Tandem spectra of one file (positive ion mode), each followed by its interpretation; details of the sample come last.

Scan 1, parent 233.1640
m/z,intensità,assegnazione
77.0057,0.022,
91.0543,0.043,C7H7+
95.0158,0.027,
109.0389,0.014,
117.0694,0.042,C9H9+
119.0593,0.019,C7H7N2+
121.0786,0.014,
133.0773,0.064,
134.0818,0.028,
147.0557,0.069,C8H7N2O+
148.0618,0.019,
149.0709,0.071,C8H9N2O+
161.0713,0.068,C9H9N2O+
162.0794,0.399,C9H10N2O+•
163.0841,0.037,
175.0852,0.061,
189.1028,0.019,C11H13N2O+
233.1654,1.000,C14H21N2O+ (precursor)
Assignment: Likely formula C14H20N2O ([M+H]+, ion C14H21N2O+). RT = 7.4 min

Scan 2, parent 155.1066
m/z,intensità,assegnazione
55.0547,0.243,C4H7+
67.0542,0.320,C5H7+
77.0379,0.066,C6H5+
79.0562,0.073,
81.0707,0.286,C6H9+
93.0696,0.068,C7H9+
94.0784,0.070,
95.0490,0.070,C6H7O+
97.0067,0.107,
103.9572,0.086,
109.1011,1.000,C8H13+
110.1105,0.125,
113.0594,0.195,C6H9O2+
123.0090,0.095,
124.9274,0.063,
125.9613,0.113,
131.1190,0.063,
137.0954,0.120,C9H13O+
Assignment: Likely formula C9H14O2 ([M+H]+, ion C9H15O2+). RT = 7.6 min

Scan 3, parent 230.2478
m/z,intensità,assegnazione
55.0546,0.138,C4H7+
57.0716,0.106,
69.0698,0.147,C5H9+
83.0860,0.307,C6H11+
95.0851,0.056,C7H11+
97.1006,0.162,C7H13+
111.1183,0.107,
146.9697,0.068,
156.1736,0.078,C10H22N+
170.1875,0.144,
170.1979,0.064,
175.0522,0.060,
181.1022,0.089,
181.9492,0.056,
212.2357,1.000,C14H30N+
213.2234,0.086,
213.2387,0.144,
230.2460,0.085,C14H32NO+ (precursor)
Assignment: Likely formula C14H31NO ([M+H]+, ion C14H32NO+). RT = 7.7 min

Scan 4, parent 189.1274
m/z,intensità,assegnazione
91.0544,0.675,C7H7+
93.0698,0.205,C7H9+
104.0624,0.216,C8H8+•
105.0724,0.736,
115.0542,0.853,C9H7+
116.0643,0.236,
117.0694,0.370,C9H9+
119.0861,1.000,C9H11+
128.0605,0.247,
131.0849,0.356,C10H11+
133.0651,0.216,C9H9O+
141.0718,0.247,
145.1021,0.456,C11H13+
147.1178,0.712,C11H15+
156.0965,0.562,
159.0782,0.418,
161.0954,0.223,C11H13O+
189.1260,0.401,C13H17O+ (precursor)
Assignment: The ion is C13H17O+. RT = 7.7 min

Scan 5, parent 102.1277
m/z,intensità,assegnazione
58.0647,0.560,C3H8N+
74.0969,0.685,C4H12N+
78.9977,0.067,
82.0653,0.067,
88.0774,0.067,
90.0198,0.049,
92.9888,0.124,
94.9468,0.169,
95.0192,0.062,
97.0085,0.116,
97.0267,0.071,
98.0024,0.058,
100.0729,0.067,
102.1278,1.000,C6H16N+ (precursor)
Assignment: Likely formula C6H15N ([M+H]+, ion C6H16N+). Class: Organonitrogen compounds. RT = 8.0 min.
Ranked candidates for C6H15N [M+H]+: 0.36 Triethylamine, CCN(CC)CC; 0.23 hexylamine, CCCCCCN; 0.04 N,N-dimethylbutylamine, CCCCN(C)C; 0.37 something else

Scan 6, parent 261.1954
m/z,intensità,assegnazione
91.0541,0.032,C7H7+
105.0691,0.012,
108.0798,0.013,
119.0862,0.012,
133.0761,0.035,C8H9N2+
147.0552,0.046,C8H7N2O+
148.0619,0.017,
149.0703,0.067,C8H9N2O+
161.0706,0.077,C9H9N2O+
162.0787,0.417,C9H10N2O+•
163.0828,0.055,
175.0868,0.059,C10H11N2O+
189.1012,0.018,C11H13N2O+
194.0777,0.017,
203.1092,0.017,
203.1230,0.030,
203.1306,0.032,
261.1960,1.000,C16H25N2O+ (precursor)
Assignment: Likely formula C16H24N2O ([M+H]+, ion C16H25N2O+). RT = 8.0 min

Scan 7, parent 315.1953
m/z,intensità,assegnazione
81.0695,0.185,C6H9+
91.0548,0.340,C7H7+
99.0448,1.000,C5H7O2+
105.0709,0.373,
109.0674,0.219,
117.0708,0.315,C9H9+
119.0834,0.158,
129.0716,0.229,
131.0857,0.160,C10H11+
135.0802,0.208,C9H11O+
137.0953,0.369,C9H13O+
143.0860,0.190,C11H11+
145.1017,0.181,C11H13+
145.1117,0.165,
155.0869,0.156,
157.1067,0.142,
169.1016,0.183,C13H13+
183.1169,0.271,C14H15+
Assignment: The ion is C20H27O3+. RT = 8.6 min.
Ranked candidates for C20H26O3 [M+H]+: 0.06 CC12CC=C3C4=C(CCC3C1CCC2=O)CC1(CC4)OCCO1; 0.04 4-Oxoretinoic acid, CC(C=CC1=C(C)C(=O)CCC1(C)C)=CC=CC(C)=CC(=O)O; 0.90 something else

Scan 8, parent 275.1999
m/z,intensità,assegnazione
91.0555,0.458,
93.0697,0.681,C7H9+
105.0694,0.613,C8H9+
107.0848,0.412,C8H11+
111.0807,0.563,C7H11O+
117.0691,0.445,C9H9+
119.0860,0.622,C9H11+
121.1006,0.643,C9H13+
131.0849,0.458,C10H11+
133.0987,0.483,
135.0796,0.681,C9H11O+
143.0850,0.365,C11H11+
157.1002,0.542,C12H13+
159.1170,0.718,C12H15+
171.1171,0.588,C13H15+
173.1332,1.000,C13H17+
199.1520,0.382,
257.1985,0.374,
Assignment: The ion is C18H27O2+. RT = 8.8 min

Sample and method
Organism or sample type: Dictyotales
Mass spectrometer: UHPLC-ESI-MS qTof
Preparation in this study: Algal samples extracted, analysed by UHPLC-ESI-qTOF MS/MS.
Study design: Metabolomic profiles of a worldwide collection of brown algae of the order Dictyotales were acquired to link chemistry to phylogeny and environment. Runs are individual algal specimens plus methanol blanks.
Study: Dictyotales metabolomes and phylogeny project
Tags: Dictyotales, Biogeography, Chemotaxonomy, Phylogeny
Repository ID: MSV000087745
